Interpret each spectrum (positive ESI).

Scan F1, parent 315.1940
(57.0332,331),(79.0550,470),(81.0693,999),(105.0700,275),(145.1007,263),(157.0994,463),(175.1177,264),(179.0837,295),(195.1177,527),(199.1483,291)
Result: Composition C20H27O3+; not identified further. RT = 0.9 min.
Fragment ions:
  m/z 199.1483 C15H19+ (C5H8O3 lost)
  m/z 195.1177 C15H15+ (C5H12O3 lost)
  m/z 145.1007 C11H13+ (C9H14O3 lost)
  m/z 105.0700 C8H9+
  m/z 81.0693 C6H9+
  m/z 79.0550 C6H7+
  m/z 57.0332 C3H5O+

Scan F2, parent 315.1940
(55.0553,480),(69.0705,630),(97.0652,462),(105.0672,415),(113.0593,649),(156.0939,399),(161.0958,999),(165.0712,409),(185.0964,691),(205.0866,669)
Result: Composition C20H27O3+; not identified further. RT = 1.5 min.
Fragment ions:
  m/z 205.0866 C12H13O3+ (C8H14 lost)
  m/z 185.0964 C13H13O+ (C7H14O2 lost)
  m/z 161.0958 C11H13O+ (C9H14O2 lost)
  m/z 156.0939 C12H12+•
  m/z 113.0593 C6H9O2+
  m/z 97.0652 C6H9O+
  m/z 69.0705 C5H9+

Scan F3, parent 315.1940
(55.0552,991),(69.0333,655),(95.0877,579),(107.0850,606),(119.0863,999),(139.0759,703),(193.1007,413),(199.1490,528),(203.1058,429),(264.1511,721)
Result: Composition C20H27O3+; not identified further. RT = 0.6 min.
Fragment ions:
  m/z 264.1511 C19H20O+•
  m/z 203.1058 C13H15O2+ (C7H12O lost)
  m/z 199.1490 C15H19+ (C5H8O3 lost)
  m/z 139.0759 C8H11O2+ (C12H16O lost)
  m/z 119.0863 C9H11+ (C11H16O3 lost)
  m/z 107.0850 C8H11+
  m/z 69.0333 C4H5O+
  m/z 55.0552 C4H7+

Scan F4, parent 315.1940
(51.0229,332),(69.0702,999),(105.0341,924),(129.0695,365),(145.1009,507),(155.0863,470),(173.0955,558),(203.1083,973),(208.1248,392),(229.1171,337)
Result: Composition C20H27O3+; not identified further. RT = 2.5 min.
Structure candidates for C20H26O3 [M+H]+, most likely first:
  Jolkinolide A, CC1=C2C(=CC3C4(C)CCCC(C)(C)C4CCC34OC24)OC1=O 0.10
  CCc1cc2c(cc1C(=O)C=CC(=O)O)C(C)(C)CCC2(C)C 0.03
  none of these 0.87
Fragment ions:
  m/z 208.1248 C16H16+•
  m/z 173.0955 C12H13O+ (C8H14O2 lost)
  m/z 155.0863 C12H11+ (C8H16O3 lost)
  m/z 145.1009 C11H13+ (C9H14O3 lost)
  m/z 129.0695 C10H9+ (C10H18O3 lost)
  m/z 105.0341 C7H5O+
  m/z 69.0702 C5H9+
  m/z 51.0229 C4H3+

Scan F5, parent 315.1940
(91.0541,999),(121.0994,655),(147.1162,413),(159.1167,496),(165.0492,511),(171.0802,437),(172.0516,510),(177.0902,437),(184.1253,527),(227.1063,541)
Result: Composition C20H27O3+; not identified further. RT = 0.7 min.
Structure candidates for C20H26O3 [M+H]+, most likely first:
  4-Oxoretinoic acid, CC(C=CC1=C(C)C(=O)CCC1(C)C)=CC=CC(C)=CC(=O)O 0.24
  DACP analog of retinoic acid, CC(=O)C1=C(C=CC(C)=CC=CC(C)=CC(=O)O)C(C)(C)CC1 0.05
  CC(=O)OCC12COC(c3ccccc3)C(C(C)=CC1C)C2C 0.04
  none of these 0.67
Fragment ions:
  m/z 227.1063 C15H15O2+ (C5H12O lost)
  m/z 184.1253 C14H16+•
  m/z 177.0902 C11H13O2+ (C9H14O lost)
  m/z 172.0516 C11H8O2+•
  m/z 171.0802 C12H11O+ (C8H16O2 lost)
  m/z 159.1167 C12H15+ (C8H12O3 lost)
  m/z 147.1162 C11H15+ (C9H12O3 lost)
  m/z 91.0541 C7H7+

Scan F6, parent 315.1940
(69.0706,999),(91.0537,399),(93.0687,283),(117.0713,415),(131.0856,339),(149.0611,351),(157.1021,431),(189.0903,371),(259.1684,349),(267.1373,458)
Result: Composition C20H27O3+; not identified further. RT = 2.7 min.
Fragment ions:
  m/z 267.1373 C18H19O2+ (C2H8O lost)
  m/z 259.1684 C17H23O2+ (C3H4O lost)
  m/z 189.0903 C12H13O2+ (C8H14O lost)
  m/z 157.1021 C12H13+ (C8H14O3 lost)
  m/z 131.0856 C10H11+ (C10H16O3 lost)
  m/z 91.0537 C7H7+
  m/z 69.0706 C5H9+

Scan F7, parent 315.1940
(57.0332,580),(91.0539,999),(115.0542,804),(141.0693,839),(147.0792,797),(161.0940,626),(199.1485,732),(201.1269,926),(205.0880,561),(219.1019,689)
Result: Composition C20H27O3+; not identified further. RT = 2.7 min.
Fragment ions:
  m/z 219.1019 C13H15O3+ (C7H12 lost)
  m/z 201.1269 C14H17O+ (C6H10O2 lost)
  m/z 199.1485 C15H19+ (C5H8O3 lost)
  m/z 141.0693 C11H9+ (C9H18O3 lost)
  m/z 115.0542 C9H7+
  m/z 91.0539 C7H7+
  m/z 57.0332 C3H5O+

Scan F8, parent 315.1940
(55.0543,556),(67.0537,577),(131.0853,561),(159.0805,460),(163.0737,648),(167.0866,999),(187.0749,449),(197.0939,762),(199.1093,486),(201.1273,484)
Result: Composition C20H27O3+; not identified further. RT = 4.2 min.
Fragment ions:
  m/z 201.1273 C14H17O+ (C6H10O2 lost)
  m/z 187.0749 C12H11O2+ (C8H16O lost)
  m/z 167.0866 C13H11+ (C7H16O3 lost)
  m/z 159.0805 C11H11O+ (C9H16O2 lost)
  m/z 131.0853 C10H11+ (C10H16O3 lost)
  m/z 67.0537 C5H7+
  m/z 55.0543 C4H7+

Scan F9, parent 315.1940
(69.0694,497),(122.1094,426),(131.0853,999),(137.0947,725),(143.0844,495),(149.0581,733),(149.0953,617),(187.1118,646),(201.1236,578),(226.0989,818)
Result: Composition C20H27O3+; not identified further. RT = 2.4 min.
Fragment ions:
  m/z 226.0989 C15H14O2+•
  m/z 187.1118 C13H15O+ (C7H12O2 lost)
  m/z 149.0953 C10H13O+ (C10H14O2 lost)
  m/z 131.0853 C10H11+ (C10H16O3 lost)
  m/z 69.0694 C5H9+

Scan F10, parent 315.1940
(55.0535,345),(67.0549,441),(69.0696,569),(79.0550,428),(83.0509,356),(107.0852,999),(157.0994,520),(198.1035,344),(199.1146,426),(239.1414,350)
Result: Composition C20H27O3+; not identified further. RT = 0.6 min.
Fragment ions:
  m/z 198.1035 C14H14O+•
  m/z 107.0852 C8H11+
  m/z 79.0550 C6H7+
  m/z 69.0696 C5H9+
  m/z 67.0549 C5H7+
  m/z 55.0535 C4H7+

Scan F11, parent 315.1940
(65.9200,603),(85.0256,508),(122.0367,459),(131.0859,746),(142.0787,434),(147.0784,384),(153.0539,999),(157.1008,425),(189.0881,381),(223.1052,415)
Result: Composition C20H27O3+; not identified further. RT = 5.1 min.
Fragment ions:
  m/z 157.1008 C12H13+ (C8H14O3 lost)
  m/z 153.0539 C8H9O3+ (C12H18 lost)
  m/z 142.0787 C11H10+•
  m/z 131.0859 C10H11+ (C10H16O3 lost)
  m/z 122.0367 C7H6O2+•

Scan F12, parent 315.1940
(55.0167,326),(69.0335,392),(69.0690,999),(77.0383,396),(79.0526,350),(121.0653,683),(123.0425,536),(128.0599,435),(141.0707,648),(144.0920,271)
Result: Composition C20H27O3+; not identified further. RT = 3.5 min.
Structure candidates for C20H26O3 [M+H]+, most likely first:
  Jolkinolide A, CC1=C2C(=CC3C4(C)CCCC(C)(C)C4CCC34OC24)OC1=O 0.13
  none of these 0.87
Fragment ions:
  m/z 141.0707 C11H9+ (C9H18O3 lost)
  m/z 121.0653 C8H9O+ (C12H18O2 lost)
  m/z 77.0383 C6H5+
  m/z 69.0690 C5H9+
  m/z 69.0335 C4H5O+

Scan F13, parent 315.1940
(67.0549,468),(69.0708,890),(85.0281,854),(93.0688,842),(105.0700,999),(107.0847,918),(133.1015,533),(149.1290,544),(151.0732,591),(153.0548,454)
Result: Composition C20H27O3+; not identified further. RT = 2.8 min.
Fragment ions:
  m/z 153.0548 C8H9O3+ (C12H18 lost)
  m/z 133.1015 C10H13+ (C10H14O3 lost)
  m/z 107.0847 C8H11+
  m/z 105.0700 C8H9+
  m/z 85.0281 C4H5O2+
  m/z 69.0708 C5H9+
  m/z 67.0549 C5H7+

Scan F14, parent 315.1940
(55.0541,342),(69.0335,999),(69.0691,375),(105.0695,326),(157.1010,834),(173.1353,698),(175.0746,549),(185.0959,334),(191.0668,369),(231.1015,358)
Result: Composition C20H27O3+; not identified further. RT = 3.1 min.
Fragment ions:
  m/z 231.1015 C14H15O3+ (C6H12 lost)
  m/z 185.0959 C13H13O+ (C7H14O2 lost)
  m/z 175.0746 C11H11O2+ (C9H16O lost)
  m/z 157.1010 C12H13+ (C8H14O3 lost)
  m/z 105.0695 C8H9+
  m/z 69.0691 C5H9+
  m/z 69.0335 C4H5O+
  m/z 55.0541 C4H7+

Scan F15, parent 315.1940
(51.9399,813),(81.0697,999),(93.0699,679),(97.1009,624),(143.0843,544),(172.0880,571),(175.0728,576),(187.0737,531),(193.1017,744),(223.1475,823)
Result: Composition C20H27O3+; not identified further. RT = 3.3 min.
Fragment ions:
  m/z 223.1475 C17H19+ (C3H8O3 lost)
  m/z 172.0880 C12H12O+•
  m/z 97.1009 C7H13+
  m/z 93.0699 C7H9+
  m/z 81.0697 C6H9+

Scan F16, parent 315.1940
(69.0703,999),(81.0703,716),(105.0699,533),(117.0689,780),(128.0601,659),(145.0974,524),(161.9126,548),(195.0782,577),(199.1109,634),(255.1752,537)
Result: Composition C20H27O3+; not identified further. RT = 1.5 min.
Fragment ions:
  m/z 255.1752 C18H23O+ (C2H4O2 lost)
  m/z 199.1109 C14H15O+ (C6H12O2 lost)
  m/z 105.0699 C8H9+
  m/z 81.0703 C6H9+
  m/z 69.0703 C5H9+

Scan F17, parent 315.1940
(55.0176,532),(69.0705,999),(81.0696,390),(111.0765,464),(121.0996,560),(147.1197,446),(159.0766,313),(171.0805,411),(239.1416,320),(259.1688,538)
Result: Composition C20H27O3+; not identified further. RT = 2.0 min.
Structure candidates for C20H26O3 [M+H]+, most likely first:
  Jolkinolide A, CC1=C2C(=CC3C4(C)CCCC(C)(C)C4CCC34OC24)OC1=O 0.13
  none of these 0.87
Fragment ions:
  m/z 259.1688 C17H23O2+ (C3H4O lost)
  m/z 171.0805 C12H11O+ (C8H16O2 lost)
  m/z 81.0696 C6H9+
  m/z 69.0705 C5H9+
  m/z 55.0176 C3H3O+

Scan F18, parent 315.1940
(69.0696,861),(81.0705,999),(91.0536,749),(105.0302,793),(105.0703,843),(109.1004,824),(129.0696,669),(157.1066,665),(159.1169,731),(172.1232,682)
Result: Composition C20H27O3+; not identified further. RT = 0.7 min.
Fragment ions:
  m/z 159.1169 C12H15+ (C8H12O3 lost)
  m/z 129.0696 C10H9+ (C10H18O3 lost)
  m/z 109.1004 C8H13+
  m/z 105.0703 C8H9+
  m/z 91.0536 C7H7+
  m/z 81.0705 C6H9+
  m/z 69.0696 C5H9+

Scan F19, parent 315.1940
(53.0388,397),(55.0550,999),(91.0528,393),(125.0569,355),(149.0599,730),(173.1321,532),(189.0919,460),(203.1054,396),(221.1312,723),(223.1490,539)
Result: Composition C20H27O3+; not identified further. RT = 0.8 min.
Structure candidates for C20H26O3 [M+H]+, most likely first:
  Estradiol acetate, CC(=O)Oc1ccc2c(c1)CCC1C2CCC2(C)C(O)CCC12 0.30
  none of these 0.70
Fragment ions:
  m/z 223.1490 C17H19+ (C3H8O3 lost)
  m/z 189.0919 C12H13O2+ (C8H14O lost)
  m/z 173.1321 C13H17+ (C7H10O3 lost)
  m/z 149.0599 C9H9O2+ (C11H18O lost)
  m/z 55.0550 C4H7+
  m/z 53.0388 C4H5+

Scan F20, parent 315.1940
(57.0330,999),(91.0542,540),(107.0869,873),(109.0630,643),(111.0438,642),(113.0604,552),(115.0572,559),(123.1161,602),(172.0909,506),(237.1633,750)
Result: Composition C20H27O3+; not identified further. RT = 0.7 min.
Fragment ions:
  m/z 237.1633 C18H21+ (C2H6O3 lost)
  m/z 123.1161 C9H15+ (C11H12O3 lost)
  m/z 113.0604 C6H9O2+
  m/z 111.0438 C6H7O2+
  m/z 91.0542 C7H7+
  m/z 57.0330 C3H5O+

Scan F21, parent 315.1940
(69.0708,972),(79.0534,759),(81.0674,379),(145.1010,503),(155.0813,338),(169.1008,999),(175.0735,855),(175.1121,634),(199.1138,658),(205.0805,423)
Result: Composition C20H27O3+; not identified further. RT = 3.0 min.
Fragment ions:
  m/z 175.1121 C12H15O+ (C8H12O2 lost)
  m/z 169.1008 C13H13+ (C7H14O3 lost)
  m/z 145.1010 C11H13+ (C9H14O3 lost)
  m/z 79.0534 C6H7+
  m/z 69.0708 C5H9+

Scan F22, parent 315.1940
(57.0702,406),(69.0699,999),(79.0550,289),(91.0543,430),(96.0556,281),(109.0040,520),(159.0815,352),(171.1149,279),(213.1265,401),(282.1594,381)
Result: Composition C20H27O3+; not identified further. RT = 1.9 min.
Fragment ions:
  m/z 213.1265 C15H17O+ (C5H10O2 lost)
  m/z 159.0815 C11H11O+ (C9H16O2 lost)
  m/z 91.0543 C7H7+
  m/z 79.0550 C6H7+
  m/z 69.0699 C5H9+
  m/z 57.0702 C4H9+

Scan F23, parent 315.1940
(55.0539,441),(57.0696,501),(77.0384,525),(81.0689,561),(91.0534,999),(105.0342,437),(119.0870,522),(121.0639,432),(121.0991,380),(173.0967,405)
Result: Composition C20H27O3+; not identified further. RT = 3.3 min.
Structure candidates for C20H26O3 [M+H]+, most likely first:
  4-Oxoretinoic acid, CC(C=CC1=C(C)C(=O)CCC1(C)C)=CC=CC(C)=CC(=O)O 0.06
  CC(C=O)C1CCC2C(OC(=O)c3ccccc3)CCCC12C 0.04
  none of these 0.90
Fragment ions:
  m/z 173.0967 C12H13O+ (C8H14O2 lost)
  m/z 121.0639 C8H9O+ (C12H18O2 lost)
  m/z 105.0342 C7H5O+
  m/z 91.0534 C7H7+
  m/z 77.0384 C6H5+
  m/z 57.0696 C4H9+
  m/z 55.0539 C4H7+

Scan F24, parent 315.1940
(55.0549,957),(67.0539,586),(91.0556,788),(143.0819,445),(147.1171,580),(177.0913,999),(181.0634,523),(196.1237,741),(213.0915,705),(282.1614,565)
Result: Composition C20H27O3+; not identified further. RT = 2.6 min.
Fragment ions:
  m/z 282.1614 C19H22O2+•
  m/z 213.0915 C14H13O2+ (C6H14O lost)
  m/z 196.1237 C15H16+•
  m/z 177.0913 C11H13O2+ (C9H14O lost)
  m/z 147.1171 C11H15+ (C9H12O3 lost)
  m/z 67.0539 C5H7+
  m/z 55.0549 C4H7+

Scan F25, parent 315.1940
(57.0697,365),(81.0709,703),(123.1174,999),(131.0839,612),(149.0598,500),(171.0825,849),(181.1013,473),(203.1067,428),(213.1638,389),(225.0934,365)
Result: Composition C20H27O3+; not identified further. RT = 4.1 min.
Fragment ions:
  m/z 213.1638 C16H21+ (C4H6O3 lost)
  m/z 203.1067 C13H15O2+ (C7H12O lost)
  m/z 181.1013 C14H13+ (C6H14O3 lost)
  m/z 149.0598 C9H9O2+ (C11H18O lost)
  m/z 123.1174 C9H15+ (C11H12O3 lost)
  m/z 81.0709 C6H9+
  m/z 57.0697 C4H9+

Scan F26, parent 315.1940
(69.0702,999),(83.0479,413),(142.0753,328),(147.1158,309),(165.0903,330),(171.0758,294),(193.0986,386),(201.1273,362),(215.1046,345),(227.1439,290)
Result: Composition C20H27O3+; not identified further. RT = 2.9 min.
Fragment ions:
  m/z 227.1439 C16H19O+ (C4H8O2 lost)
  m/z 201.1273 C14H17O+ (C6H10O2 lost)
  m/z 165.0903 C10H13O2+ (C10H14O lost)
  m/z 69.0702 C5H9+

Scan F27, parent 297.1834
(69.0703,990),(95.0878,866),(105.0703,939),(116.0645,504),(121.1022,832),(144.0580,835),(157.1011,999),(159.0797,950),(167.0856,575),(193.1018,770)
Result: Composition C20H25O2+; not identified further. RT = 2.5 min.
Structure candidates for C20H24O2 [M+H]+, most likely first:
  Exemestane, C=C1CC2C(CCC3(C)C(=O)CCC23)C2(C)C=CC(=O)C=C12 0.32
  none of these 0.68
Fragment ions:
  m/z 193.1018 C15H13+ (C5H12O2 lost)
  m/z 167.0856 C13H11+ (C7H14O2 lost)
  m/z 159.0797 C11H11O+ (C9H14O lost)
  m/z 157.1011 C12H13+ (C8H12O2 lost)
  m/z 144.0580 C10H8O+•
  m/z 105.0703 C8H9+ (C12H16O2 lost)
  m/z 69.0703 C5H9+

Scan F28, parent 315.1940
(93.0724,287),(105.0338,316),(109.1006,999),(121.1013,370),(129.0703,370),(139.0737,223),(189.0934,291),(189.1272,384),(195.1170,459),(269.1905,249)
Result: Composition C20H27O3+; not identified further. RT = 1.9 min.
Fragment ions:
  m/z 269.1905 C19H25O+ (CH2O2 lost)
  m/z 195.1170 C15H15+ (C5H12O3 lost)
  m/z 189.1272 C13H17O+ (C7H10O2 lost)
  m/z 129.0703 C10H9+ (C10H18O3 lost)
  m/z 109.1006 C8H13+
  m/z 105.0338 C7H5O+

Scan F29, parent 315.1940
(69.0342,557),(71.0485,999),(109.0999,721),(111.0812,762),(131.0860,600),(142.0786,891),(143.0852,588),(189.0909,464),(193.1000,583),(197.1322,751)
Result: Composition C20H27O3+; not identified further. RT = 1.6 min.
Fragment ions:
  m/z 197.1322 C15H17+ (C5H10O3 lost)
  m/z 189.0909 C12H13O2+ (C8H14O lost)
  m/z 143.0852 C11H11+ (C9H16O3 lost)
  m/z 142.0786 C11H10+•
  m/z 131.0860 C10H11+ (C10H16O3 lost)
  m/z 111.0812 C7H11O+
  m/z 71.0485 C4H7O+
  m/z 69.0342 C4H5O+

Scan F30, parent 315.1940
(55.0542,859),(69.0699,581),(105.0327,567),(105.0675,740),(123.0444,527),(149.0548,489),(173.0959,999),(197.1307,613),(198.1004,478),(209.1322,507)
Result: Composition C20H27O3+; not identified further. RT = 1.7 min.
Fragment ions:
  m/z 209.1322 C16H17+ (C4H10O3 lost)
  m/z 173.0959 C12H13O+ (C8H14O2 lost)
  m/z 123.0444 C7H7O2+ (C13H20O lost)
  m/z 105.0327 C7H5O+
  m/z 69.0699 C5H9+
  m/z 55.0542 C4H7+

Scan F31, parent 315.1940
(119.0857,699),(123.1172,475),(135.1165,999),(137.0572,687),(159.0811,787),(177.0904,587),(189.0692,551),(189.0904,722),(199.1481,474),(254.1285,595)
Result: Composition C20H27O3+; not identified further. RT = 1.8 min.
Fragment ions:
  m/z 199.1481 C15H19+ (C5H8O3 lost)
  m/z 189.0904 C12H13O2+ (C8H14O lost)
  m/z 177.0904 C11H13O2+ (C9H14O lost)
  m/z 159.0811 C11H11O+ (C9H16O2 lost)
  m/z 135.1165 C10H15+ (C10H12O3 lost)
  m/z 123.1172 C9H15+ (C11H12O3 lost)
  m/z 119.0857 C9H11+ (C11H16O3 lost)

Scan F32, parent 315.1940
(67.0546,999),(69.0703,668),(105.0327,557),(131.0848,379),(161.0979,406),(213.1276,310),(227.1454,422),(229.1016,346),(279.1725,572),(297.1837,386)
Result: Composition C20H27O3+; not identified further. RT = 1.9 min.
Structure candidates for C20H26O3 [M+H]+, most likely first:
  C#CC1(O)CCC2C3CC(O)C4=CC(=O)CCC4C3CCC21C 0.18
  C#CC1(O)CCC2C3CCC4=CC(=O)CCC4(O)C3CCC21C 0.13
  C#CC1(O)CCC2C3CCC45OC4C(=O)CCC5C3CCC21C 0.04
  none of these 0.65
Fragment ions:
  m/z 297.1837 C20H25O2+ (H2O lost)
  m/z 213.1276 C15H17O+ (C5H10O2 lost)
  m/z 131.0848 C10H11+ (C10H16O3 lost)
  m/z 105.0327 C7H5O+
  m/z 69.0703 C5H9+
  m/z 67.0546 C5H7+

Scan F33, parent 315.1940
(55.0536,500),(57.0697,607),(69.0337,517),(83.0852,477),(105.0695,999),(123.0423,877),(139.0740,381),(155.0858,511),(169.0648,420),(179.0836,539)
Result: Composition C20H27O3+; not identified further. RT = 5.0 min.
Fragment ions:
  m/z 169.0648 C12H9O+ (C8H18O2 lost)
  m/z 155.0858 C12H11+ (C8H16O3 lost)
  m/z 105.0695 C8H9+
  m/z 83.0852 C6H11+
  m/z 69.0337 C4H5O+
  m/z 57.0697 C4H9+
  m/z 55.0536 C4H7+

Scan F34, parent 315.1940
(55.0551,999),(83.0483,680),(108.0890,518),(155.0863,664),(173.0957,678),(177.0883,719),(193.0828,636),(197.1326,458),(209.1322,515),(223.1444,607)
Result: Composition C20H27O3+; not identified further. RT = 2.4 min.
Fragment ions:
  m/z 209.1322 C16H17+ (C4H10O3 lost)
  m/z 197.1326 C15H17+ (C5H10O3 lost)
  m/z 173.0957 C12H13O+ (C8H14O2 lost)
  m/z 155.0863 C12H11+ (C8H16O3 lost)
  m/z 83.0483 C5H7O+
  m/z 55.0551 C4H7+

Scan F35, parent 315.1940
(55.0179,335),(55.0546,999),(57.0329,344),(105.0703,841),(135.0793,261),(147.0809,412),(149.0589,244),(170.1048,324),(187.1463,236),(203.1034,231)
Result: Composition C20H27O3+; not identified further. RT = 2.5 min.
Fragment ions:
  m/z 149.0589 C9H9O2+ (C11H18O lost)
  m/z 147.0809 C10H11O+ (C10H16O2 lost)
  m/z 105.0703 C8H9+
  m/z 57.0329 C3H5O+
  m/z 55.0546 C4H7+
  m/z 55.0179 C3H3O+

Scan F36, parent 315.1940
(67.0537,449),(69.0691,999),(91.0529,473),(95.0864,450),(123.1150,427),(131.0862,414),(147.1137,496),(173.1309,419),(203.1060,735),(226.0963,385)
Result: Composition C20H27O3+; not identified further. RT = 2.6 min.
Structure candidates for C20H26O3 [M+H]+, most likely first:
  Jolkinolide A, CC1=C2C(=CC3C4(C)CCCC(C)(C)C4CCC34OC24)OC1=O 0.11
  none of these 0.89
Fragment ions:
  m/z 203.1060 C13H15O2+ (C7H12O lost)
  m/z 131.0862 C10H11+ (C10H16O3 lost)
  m/z 95.0864 C7H11+
  m/z 69.0691 C5H9+
  m/z 67.0537 C5H7+

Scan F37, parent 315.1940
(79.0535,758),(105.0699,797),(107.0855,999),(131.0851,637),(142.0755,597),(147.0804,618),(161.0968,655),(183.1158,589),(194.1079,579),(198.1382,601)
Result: Composition C20H27O3+; not identified further. RT = 5.1 min.
Structure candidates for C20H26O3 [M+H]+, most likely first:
  C#CC1(O)CCC2C3CCC4=CC(=O)CCC4(O)C3CCC21C 0.18
  none of these 0.82
Fragment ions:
  m/z 161.0968 C11H13O+ (C9H14O2 lost)
  m/z 147.0804 C10H11O+ (C10H16O2 lost)
  m/z 131.0851 C10H11+ (C10H16O3 lost)
  m/z 107.0855 C8H11+
  m/z 105.0699 C8H9+
  m/z 79.0535 C6H7+

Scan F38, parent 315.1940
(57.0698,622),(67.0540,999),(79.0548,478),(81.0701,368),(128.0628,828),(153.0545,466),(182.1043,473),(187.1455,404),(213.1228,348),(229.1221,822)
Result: Composition C20H27O3+; not identified further. RT = 3.6 min.
Fragment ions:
  m/z 229.1221 C15H17O2+ (C5H10O lost)
  m/z 153.0545 C8H9O3+ (C12H18 lost)
  m/z 128.0628 C10H8+•
  m/z 81.0701 C6H9+
  m/z 79.0548 C6H7+
  m/z 67.0540 C5H7+
  m/z 57.0698 C4H9+

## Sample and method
Source: Sandwithia guyanensis
MS platform: 6520 Quadrupole Time-of-Flight LC/MS
Study design: Untargeted LC-MS/MS profiling of a Sandwithia guyanensis bark extract and its chromatographic fractions. The runs are fractions of one extract, so no group comparison is designed.
Preparation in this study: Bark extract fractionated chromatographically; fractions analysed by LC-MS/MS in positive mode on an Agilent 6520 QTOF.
Material: bark
Fraction: F5
Data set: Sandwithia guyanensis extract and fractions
